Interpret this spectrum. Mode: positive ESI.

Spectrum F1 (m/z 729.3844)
70.0120 63
86.0479 186
110.0285 71
120.0390 298
147.0063 60
163.0077 91
183.1196 69
184.0798 46
195.0579 122
226.0912 66
227.0801 55
233.1044 51
233.1418 248 C9H18FN4O2+
245.0912 999
246.0945 168
261.1367 78
272.1391 53
275.1126 46
296.1813 58
315.1212 47
343.1043 45
351.1204 47
358.1811 79
372.1803 181
373.1891 59
395.1443 49
416.1707 55
423.2280 47
438.1842 45
686.3079 48
713.3676 52
726.2567 109
726.3514 126
726.3729 128
727.3290 142
727.4069 95
-> Best formula C38H46F2N10O3 as [M+H]+; not identified further. Observed at 3.5 min.

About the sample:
Source: Pseudomonas fluorescens
Mass spectrometer: impact HD
Extract: 50% methanol in water
Material: ground coffee culture extract
Time: day 7
Dataset: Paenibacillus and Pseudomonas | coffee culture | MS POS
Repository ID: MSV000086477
